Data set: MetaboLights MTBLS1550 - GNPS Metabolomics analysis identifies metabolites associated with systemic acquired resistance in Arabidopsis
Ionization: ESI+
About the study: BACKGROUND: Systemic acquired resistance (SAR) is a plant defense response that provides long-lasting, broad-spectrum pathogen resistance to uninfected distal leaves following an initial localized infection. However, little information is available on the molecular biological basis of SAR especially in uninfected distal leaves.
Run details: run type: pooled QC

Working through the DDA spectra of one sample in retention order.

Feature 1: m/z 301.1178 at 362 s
255.1125	100	C15H15N2O2+ (CH2O2 lost)
301.1179	54	C16H17N2O4+ (precursor)
283.1075	51	C16H15N2O3+ (H2O lost)
241.0970	22	C14H13N2O2+ (C2H4O2 lost)
227.1177	13	C14H15N2O+ (C2H2O3 lost)
256.1161	10
212.0925	7	C10H14NO4+ (C6H3N lost)
240.0891	7
284.1104	6
211.0869	5	C13H11N2O+ (C3H6O3 lost)
257.1279	4	C15H17N2O2+ (CO2 lost)
199.1228	4
198.0767	4
210.0909	3
184.0992	3
226.0734	3
213.1021	3
170.0835	2
120.0444	2
197.0707	2
242.1012	2
167.0731	2
Identity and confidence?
Ion C16H17N2O4+, likely [M+H]+ of C16H16N2O4; structure open. Estimated probability 0.89.

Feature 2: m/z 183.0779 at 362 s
98.9846	100	H4O4P+ (C6H12 lost)
127.0156	38	C2H8O4P+ (C4H8 lost)
155.0467	17	C4H12O4P+ (C2H4 lost)
113.9639	14
105.0339	8
131.9745	5
159.9693	5
183.0793	5	C6H16O4P+ (precursor)
141.9586	5
72.9377	4
56.9431	4
118.9678	3
Which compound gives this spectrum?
C6H15O4P, seen as [M+H]+; assigned to Triethyl phosphate, CCOP(=O)(OCC)OCC. Class: Organic phosphoric acids and derivatives. Estimated probability 0.97.
Possible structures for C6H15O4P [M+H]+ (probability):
Triethyl phosphate, CCOP(=O)(OCC)OCC: 97%
something else: 3%

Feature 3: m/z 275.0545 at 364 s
275.0547	100	C14H11O6+ (precursor)
214.0259	16
242.0208	13
260.0306	9
173.0233	7
121.0284	6	C7H5O2+
229.9872	5
105.0340	4	C7H5O+
167.0333	4	C8H7O4+
234.9927	4
158.0367	4	C10H6O2+•
186.0311	4	C11H6O3+•
211.9771	3
55.9351	3
163.0385	2	C9H7O3+
197.0445	2
145.0283	2	C9H5O2+
253.0038	2
179.0337	1	C9H7O4+ (C5H4O2 lost)
214.0710	1
196.0609	1
60.0450	1
79.0546	1	C6H7+
72.9376	1
243.0244	1
225.9911	1
102.0472	1
196.0017	1
261.0361	1
234.0536	1
232.0372	1
103.0545	1
252.0652	1
132.0441	1
101.0601	1
What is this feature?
Ion C14H11O6+, likely [M+H]+ of C14H10O6; structure open. Estimated probability 0.94.

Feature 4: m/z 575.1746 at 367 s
207.0650	100	C11H11O4+
175.0388	26	C10H7O3+
575.1749	22	C28H31O13+ (precursor)
119.0493	20	C8H7O+
147.0439	15	C9H7O2+
91.0547	14	C7H7+
208.0683	5
97.0286	3
127.0391	2
179.0703	2
What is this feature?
Composition C28H31O13+; not identified further. Estimated probability 0.99.

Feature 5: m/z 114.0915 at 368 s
114.0915	100	C6H12NO+ (precursor)
74.0607	49	C3H8NO+ (C3H4 lost)
71.9909	28
55.0550	10	C4H7+ (C2H5NO lost)
69.0705	8	C5H9+ (CH3NO lost)
79.0548	6	C6H7+ (H2O + NH3 lost)
71.0297	5
72.9378	5
96.0812	5	C6H10N+ (H2O lost)
80.0348	3
68.0501	3	C4H6N+ (C2H6O lost)
97.0652	3	C6H9O+ (NH3 lost)
90.9483	2
91.0578	2
86.0606	1
72.0814	1
67.0549	1
Identity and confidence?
Composition C6H12NO+; not identified further. Estimated probability 0.99.

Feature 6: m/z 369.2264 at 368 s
369.2267	100	C20H33O6+ (precursor)
143.0703	47	C7H11O3+
69.0706	39	C5H9+
79.0548	24	C6H7+
161.0811	23	C7H13O4+
207.0651	21
81.0704	19	C6H9+
137.0961	16	C9H13O+
153.0909	16	C9H13O2+
123.0805	13	C8H11O+
97.0651	13	C6H9O+
217.1585	13	C15H21O+
107.0858	13	C8H11+
125.0598	13	C7H9O2+
263.1647	12	C16H23O3+
71.0498	11	C4H7O+
91.0548	10	C7H7+
93.0702	10	C7H9+
125.0960	10	C8H13O+
67.0548	7	C5H7+
81.0340	7	C5H5O+
55.0185	7	C3H3O+
337.2018	7	C19H29O5+ (CH4O lost)
109.0651	7	C7H9O+
105.0702	6	C8H9+
57.0343	6	C3H5O+
95.0859	6	C7H11+
351.2176	6	C20H31O5+ (H2O lost)
119.0857	6	C9H11+
245.1532	6
165.0912	5	C10H13O2+
109.1014	5	C8H13+
175.0388	5	C10H7O3+
121.1014	5	C9H13+
147.0802	5	C10H11O+
115.0756	5	C6H11O2+
Best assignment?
Composition C20H33O6+; not identified further. Estimated probability 0.99.

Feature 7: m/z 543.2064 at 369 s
209.1534	100	C13H21O2+
151.1116	44	C10H15O+
191.1429	25	C13H19O+
543.2056	22	C25H35O13+ (precursor)
127.0390	22	C6H7O3+
137.0961	19	C9H13O+
133.1012	15	C10H13+
165.1272	14	C11H17O+
109.0287	14	C6H5O2+
81.0341	13	C5H5O+
121.1014	12	C9H13+
69.0341	11	C4H5O+
193.1586	9	C13H21O+
107.0858	9	C8H11+
97.0288	8	C5H5O2+
335.0602	7
149.1322	7	C11H17+
210.1568	7
53.0394	5	C4H5+
149.0959	5	C10H13O+
87.0082	5	C3H3O3+
109.1014	4	C8H13+
85.0288	4	C4H5O2+
109.0650	4	C7H9O+
81.0704	4
231.0499	4
105.0703	4
123.0802	3
135.0807	3
173.1326	3
119.0855	3
213.0385	3
95.0860	3
99.0445	3
122.0727	2
152.1149	2
Best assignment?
Ion C25H35O13+, likely [M+H]+ of C25H34O13; structure open. Estimated probability 0.84.
Possible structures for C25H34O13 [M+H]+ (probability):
CC1=CC(=O)CC(C)(C)C1C=CC(C)OC1OC(COC(=O)CC(=O)O)C(O)C(OC(=O)CC(=O)O)C1O (in silico): 11%
something else: 89%

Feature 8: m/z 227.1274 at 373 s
169.0858	100	C9H13O3+ (C3H6O lost)
195.1015	87	C11H15O3+ (CH4O lost)
111.0807	80	C7H11O+
153.0908	50	C9H13O2+ (C3H6O2 lost)
107.0858	40	C8H11+
185.1171	34	C10H17O3+ (C2H2O lost)
163.9400	23
95.0495	21	C6H7O+
83.0859	21	C6H11+
186.9562	18
109.0652	17	C7H9O+
181.9506	16
91.0548	16	C7H7+
128.9510	13
81.0704	13	C6H9+
135.0803	12	C9H11O+ (C3H8O3 lost)
55.9352	11
125.0959	10	C8H13O+
146.9613	10
227.1277	8	C12H19O4+ (precursor)
149.0961	7	C10H13O+ (C2H6O3 lost)
68.9977	7	C3HO2+
93.0702	7	C7H9+
167.1066	7	C10H15O2+ (C2H4O2 lost)
55.0550	7	C4H7+
137.0597	6	C8H9O2+ (C4H10O2 lost)
101.0235	6	C4H5O3+
155.0703	6	C8H11O3+ (C4H8O lost)
109.1013	6	C8H13+
196.1049	6
79.0547	5	C6H7+
105.9353	5
90.9481	5
204.9667	5
177.0909	3
69.0704	3
What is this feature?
Ion C12H19O4+, likely [M+H]+ of C12H18O4; structure open. Class: Keto acids and derivatives. Estimated probability 0.93.

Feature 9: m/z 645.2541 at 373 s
285.1230	100	C16H17N2O3+
303.1335	99	C16H19N2O4+
243.1125	49	C14H15N2O2+
601.2660	29	C33H37N4O7+ (CO2 lost)
215.1179	19	C13H15N2O+
146.0599	18	C9H8NO+
198.0913	17	C13H12NO+
299.1386	14	C17H19N2O3+
645.2501	14	C34H37N4O9+ (precursor)
190.0501	12	C10H8NO3+
166.0862	12	C9H12NO2+
627.2505	11
286.1265	9
304.1367	8
110.0968	6	C7H12N+
301.1178	6	C16H17N2O4+
138.0916	4
124.0761	4
583.2536	4
120.0809	3
602.2681	3
212.1060	3
187.1234	3
127.0396	3
170.0960	2
271.1454	2
136.0755	2
130.0652	2
244.1164	2
172.0377	2
What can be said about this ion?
Ion C34H37N4O9+, likely [M+H]+ of C34H36N4O9; structure open. Class: Tetrapyrroles and derivatives. Estimated probability 0.92.

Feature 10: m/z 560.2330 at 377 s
133.1012	100	C10H13+
191.1429	97	C13H19O+
137.0959	59	C9H13O+
525.1954	36
543.2074	35	C25H35O13+ (NH3 lost)
107.0859	20	C8H11+
421.1855	14	C22H29O8+
127.0391	13	C6H7O3+
209.1534	13	C13H21O2+
121.1012	11	C9H13+
109.0287	9	C6H5O2+
149.1326	8	C11H17+
173.1326	8	C13H17+
81.0703	8	C6H9+
69.0342	8	C4H5O+
109.1014	7	C8H13+
135.0806	7	C9H11O+
105.0702	7	C8H9+
192.1465	7
81.0339	7	C5H5O+
335.0594	6
134.1045	5
544.2094	5
91.0547	5	C7H7+
526.1987	5
122.0727	5
79.0546	5	C6H7+
109.0651	4	C7H9O+
97.0288	4	C5H5O2+
131.0857	2
107.0494	2
71.0498	2
87.0081	2
138.0990	2
Annotation?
Ion C25H38NO13+, likely [M+NH4]+ of C25H34O13; structure open. Estimated probability 0.95.
Possible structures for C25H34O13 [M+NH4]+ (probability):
CC1=CC(=O)CC(C)(C)C1C=CC(C)OC1OC(COC(=O)CC(=O)O)C(O)C(OC(=O)CC(=O)O)C1O (in silico): 11%
something else: 89%

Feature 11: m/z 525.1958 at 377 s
133.1011	100	C10H13+
191.1429	93	C13H19O+
137.0960	47	C9H13O+
525.1962	34	C25H33O12+ (precursor)
107.0858	16	C8H11+
421.1858	11	C22H29O8+
121.1013	10	C9H13+
149.1321	10	C11H17+
109.1012	8	C8H13+
105.0702	7	C8H9+
192.1460	7
173.1322	7	C13H17+
149.0960	7	C10H13O+
79.0548	6	C6H7+
91.0547	6	C7H7+
135.0803	6	C9H11O+
507.1864	6	C25H31O11+ (H2O lost)
403.1752	5	C22H27O7+
127.0385	5	C6H7O3+
134.1044	5
122.0732	5
69.0342	5	C4H5O+
109.0288	5	C6H5O2+
119.0856	4	C9H11+
81.0706	4	C6H9+
137.0601	4	C8H9O2+
81.0341	4
107.0496	4
93.0704	4
273.1479	4
231.0507	3
335.0603	3
97.0289	3
295.1544	3
109.0651	3
121.0650	3
What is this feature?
Ion formula probably C25H33O12+. Estimated probability 0.85. Possibly an in-source product of 10.

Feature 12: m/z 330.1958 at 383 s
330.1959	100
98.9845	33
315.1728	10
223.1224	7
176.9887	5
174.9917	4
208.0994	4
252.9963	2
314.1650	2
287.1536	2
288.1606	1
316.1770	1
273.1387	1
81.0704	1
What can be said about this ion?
Not annotated.
